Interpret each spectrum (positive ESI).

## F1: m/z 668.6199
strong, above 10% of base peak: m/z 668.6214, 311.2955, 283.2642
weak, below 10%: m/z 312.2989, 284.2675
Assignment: Tentative composition C41H82NO5+. tR 1407 s.
Annotated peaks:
  283.2642: C18H35O2+
  311.2955: C20H39O2+
  668.6214: C41H82NO5+ (precursor)

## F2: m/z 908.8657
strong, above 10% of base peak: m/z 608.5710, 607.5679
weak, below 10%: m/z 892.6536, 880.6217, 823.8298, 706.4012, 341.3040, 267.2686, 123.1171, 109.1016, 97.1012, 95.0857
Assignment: [M+NH4]+ of TG 54:0, C57H110O6 (rule-based lipid annotation). Only the total of carbons and double bonds is known. tR 1787 s.
Annotated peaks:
  95.0857: C7H11+
  97.1012: C7H13+
  109.1016: C8H13+
  123.1171: C9H15+
  267.2686: C18H35O+
  607.5679: C39H75O4+

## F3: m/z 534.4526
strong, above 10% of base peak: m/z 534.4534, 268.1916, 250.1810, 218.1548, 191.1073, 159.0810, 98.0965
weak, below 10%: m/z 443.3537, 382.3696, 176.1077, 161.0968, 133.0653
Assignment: C33H60NO4+; most likely C33H59NO4 as [M+H]+. No structure assigned. tR 954 s.
Possible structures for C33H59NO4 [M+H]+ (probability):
  CCCCCCCCCCCCCCCCCC(=O)OC(CNC(C)C)COc1ccc(CCOC)cc1 (in silico) (0.20)
  none of these (0.80)
Annotated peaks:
  98.0965: C6H12N+
  133.0653: C9H9O+
  159.0810: C11H11O+
  161.0968: C11H13O+
  176.1077: C11H14NO+
  191.1073: C12H15O2+
  218.1548: C14H20NO+
  250.1810: C15H24NO2+
  268.1916: C15H26NO3+
  382.3696: C24H48NO2+ loss of C9H12O2
  534.4534: C33H60NO4+ (precursor)

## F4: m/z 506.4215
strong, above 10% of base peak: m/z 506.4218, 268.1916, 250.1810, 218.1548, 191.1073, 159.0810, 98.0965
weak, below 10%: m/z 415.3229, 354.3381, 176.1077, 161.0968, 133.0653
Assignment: Tentative composition C31H56NO4+. tR 795 s.
Annotated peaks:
  98.0965: C6H12N+
  159.0810: C11H11O+
  161.0968: C11H13O+
  176.1077: C11H14NO+
  191.1073: C12H15O2+
  218.1548: C14H20NO+
  250.1810: C15H24NO2+
  268.1916: C15H26NO3+
  354.3381: C22H44NO2+ loss of C9H12O2
  506.4218: C31H56NO4+ (precursor)

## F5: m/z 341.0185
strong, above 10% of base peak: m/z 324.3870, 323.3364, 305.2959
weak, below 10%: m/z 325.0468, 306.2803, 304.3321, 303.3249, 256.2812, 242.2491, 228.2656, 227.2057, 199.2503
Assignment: Unassigned. tR 827 s.

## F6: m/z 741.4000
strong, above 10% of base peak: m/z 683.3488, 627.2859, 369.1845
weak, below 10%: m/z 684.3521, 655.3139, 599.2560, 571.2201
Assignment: Ion C39H50FN10O4+; neutral C39H49FN10O4, RDBE 20; structure open. tR 509 s.
Annotated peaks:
  571.2201: C29H28FN8O4+ loss of C10H22N2
  627.2859: C33H36FN8O4+ loss of C6H14N2
  683.3488: C37H44FN8O4+ loss of C2H6N2

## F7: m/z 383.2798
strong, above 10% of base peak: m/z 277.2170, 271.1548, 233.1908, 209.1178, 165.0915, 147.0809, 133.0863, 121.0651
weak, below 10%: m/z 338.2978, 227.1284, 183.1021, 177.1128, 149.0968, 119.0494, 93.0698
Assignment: The ion is C22H39O5+. Class: Benzene and substituted derivatives. tR 374 s.
Annotated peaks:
  93.0698: C7H9+
  121.0651: C8H9O+
  147.0809: C10H11O+
  165.0915: C10H13O2+
  183.1021: C10H15O3+
  209.1178: C12H17O3+ loss of C10H22O2
  227.1284: C12H19O4+ loss of C10H20O
  233.1908: C16H25O+ loss of C6H14O4
  271.1548: C14H23O5+ loss of C8H16
  277.2170: C18H29O2+ loss of C4H10O3

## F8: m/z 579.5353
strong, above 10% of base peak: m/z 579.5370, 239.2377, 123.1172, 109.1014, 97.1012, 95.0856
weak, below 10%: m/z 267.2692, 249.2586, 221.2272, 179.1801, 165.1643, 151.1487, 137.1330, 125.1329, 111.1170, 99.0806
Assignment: The ion is C37H71O4+. tR 1444 s.
Annotated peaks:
  95.0856: C7H11+
  97.1012: C7H13+
  109.1014: C8H13+
  111.1170: C8H15+
  123.1172: C9H15+
  125.1329: C9H17+
  137.1330: C10H17+
  151.1487: C11H19+
  165.1643: C12H21+
  221.2272: C16H29+
  239.2377: C16H31O+
  249.2586: C18H33+
  267.2692: C18H35O+
  579.5370: C37H71O4+ (precursor)

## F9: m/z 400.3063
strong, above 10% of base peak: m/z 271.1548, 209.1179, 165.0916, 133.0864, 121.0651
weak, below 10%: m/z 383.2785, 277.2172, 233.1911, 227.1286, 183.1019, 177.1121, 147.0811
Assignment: The ion is C22H42NO5+. tR 370 s.
Annotated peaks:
  121.0651: C8H9O+
  165.0916: C10H13O2+
  183.1019: C10H15O3+
  209.1179: C12H17O3+ loss of C10H25NO2
  271.1548: C14H23O5+ loss of C8H19N

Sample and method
Sample origin: Homo sapiens
Acquired on: LTQ Velos ETD
Study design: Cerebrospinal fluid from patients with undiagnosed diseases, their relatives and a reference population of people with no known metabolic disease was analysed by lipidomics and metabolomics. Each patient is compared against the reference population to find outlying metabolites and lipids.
Sample: clinical group: reference population, no known metabolic disease; material: cerebrospinal fluid; method: LC-MS/MS lipidomics, positive mode
Title: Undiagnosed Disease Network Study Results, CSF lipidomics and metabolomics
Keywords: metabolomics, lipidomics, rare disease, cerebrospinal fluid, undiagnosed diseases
